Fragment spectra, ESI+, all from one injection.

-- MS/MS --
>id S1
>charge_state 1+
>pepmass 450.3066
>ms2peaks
345.2278,6% C18H33O6+
235.1186,7% C10H19O6+
229.1431,12% C12H21O4+
217.1072,100% C10H17O5+
199.1699,10% C12H23O2+
199.1328,9% C11H19O3+
173.0810,34% C8H13O4+
155.0704,21% C8H11O3+
129.1275,6% C8H17O+
129.0547,10% C6H9O3+
111.1169,39% C8H15+
111.0442,20% C6H7O2+
107.0857,8% C8H11+
101.0599,7% C5H9O2+
95.0856,9% C7H11+
85.0651,6% C5H9O+
83.0857,8% C6H11+
83.0493,6% C5H7O+
Annotation: Ion C22H44NO8+, likely [M+NH4]+ of C22H40O8; structure open. Retention time: 10.1 min.

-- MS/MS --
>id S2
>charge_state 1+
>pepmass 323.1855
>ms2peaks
323.1856,4% precursor
223.0968,12% C12H15O4+
163.0755,100% C10H11O2+
123.0442,7% C7H7O2+
105.0336,77% C7H5O+
101.0598,57% C5H9O2+
83.0857,7% C6H11+
83.0494,7% C5H7O+
Annotation: Ion C18H27O5+, likely [M+H]+ of C18H26O5; structure open. Retention time: 10.2 min.

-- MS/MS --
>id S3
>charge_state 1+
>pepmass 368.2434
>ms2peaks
333.2420,11%
223.0966,80% C12H15O4+
179.0713,10% C10H11O3+
165.0546,10% C9H9O3+
163.0752,32% C10H11O2+
159.1166,10% C12H15+
133.1015,11% C10H13+
121.1013,15% C9H13+
119.0853,12% C9H11+
109.1011,15% C8H13+
107.0857,17% C8H11+
105.0335,18% C7H5O+
101.0598,100% C5H9O2+
95.0856,14% C7H11+
93.0700,11% C7H9+
83.0858,12% C6H11+
83.0494,13% C5H7O+
81.0701,16% C6H9+
Annotation: Ion C20H34NO5+, likely [M+NH4]+ of C20H30O5; structure open. Retention time: 10.3 min.

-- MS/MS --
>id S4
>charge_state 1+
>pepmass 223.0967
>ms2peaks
177.0551,5% C10H9O3+ (loss of C2H6O)
163.1123,4%
163.0758,13% C10H11O2+ (loss of C2H4O2)
149.0236,15% C8H5O3+ (loss of C4H10O)
123.0442,16% C7H7O2+
121.1014,4% C9H13+
105.0336,100% C7H5O+
101.0599,87% C5H9O2+
95.0492,7% C6H7O+
83.0494,43% C5H7O+
79.0545,7% C6H7+
Annotation: Composition C12H15O4+; not identified further. Likely class: Benzene and substituted derivatives. Co-elutes with S3, which gives this ion as a fragment: possibly formed in the source. Retention time: 10.3 min.

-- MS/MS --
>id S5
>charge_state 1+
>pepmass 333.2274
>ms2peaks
201.1122,100% C10H17O4+
173.1538,15% C10H21O2+
169.0864,4% C9H13O3+
161.0811,15% C7H13O4+
143.0705,20% C7H11O3+
129.0547,21% C6H9O3+
117.0912,7% C6H13O2+
115.1119,12% C7H15O+
115.0755,24% C6H11O2+
111.0442,49% C6H7O2+
107.0855,4% C8H11+
97.0647,7% C6H9O+
95.0856,6% C7H11+
91.0543,4% C7H7+
83.0494,10% C5H7O+
Annotation: Ion C17H33O6+, likely [M+H]+ of C17H32O6; structure open. Retention time: 10.3 min.

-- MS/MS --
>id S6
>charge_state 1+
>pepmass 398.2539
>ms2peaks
253.1805,4% C15H25O3+
217.1069,8% C10H17O5+
201.1121,5% C10H17O4+
163.0756,13% C10H11O2+
143.0701,4% C7H11O3+
133.1013,100% C10H13+
111.0440,4% C6H7O2+
109.1014,5% C8H13+
105.0701,9% C8H9+
105.0337,6% C7H5O+
95.0856,8% C7H11+
93.0701,5% C7H9+
91.0546,4% C7H7+
81.0702,5% C6H9+
Annotation: Ion C21H36NO6+, likely [M+NH4]+ of C21H32O6; structure open. Retention time: 10.3 min.

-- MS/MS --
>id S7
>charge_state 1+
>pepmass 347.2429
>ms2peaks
330.2173,52%
329.2478,25%
315.1951,28%
298.2097,33%
297.1842,24%
229.1435,100% C12H21O4+
215.1643,34% C12H23O3+
159.1170,23% C12H15+
135.0807,23% C9H11O+
133.1012,22% C10H13+
125.0960,32% C8H13O+
109.1011,28% C8H13+
107.0857,28% C8H11+
97.1014,22% C7H13+
95.0858,41% C7H11+
93.0700,30% C7H9+
83.0858,45% C6H11+
81.0700,33% C6H9+
Annotation: Composition C18H35O6+; not identified further. This ion alone may not settle the call. Retention time: 10.4 min.

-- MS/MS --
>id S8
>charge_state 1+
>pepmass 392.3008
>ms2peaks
275.1855,6% C14H27O5+
217.1072,6%
199.1329,36% C11H19O3+
187.0966,40% C9H15O4+
171.1381,100% C10H19O2+
157.0861,9% C8H13O3+
155.0704,14% C8H11O3+
115.0754,6% C6H11O2+
111.0441,9% C6H7O2+
Annotation: Ion C20H42NO6+, likely [M+NH4]+ of C20H38O6; structure open. Retention time: 10.5 min.

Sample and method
Source given for the study: environmental samples
Instrument: Q Exactive
Run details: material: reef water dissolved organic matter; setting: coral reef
Study: Moorea2021 Diel PearlJam Recharge
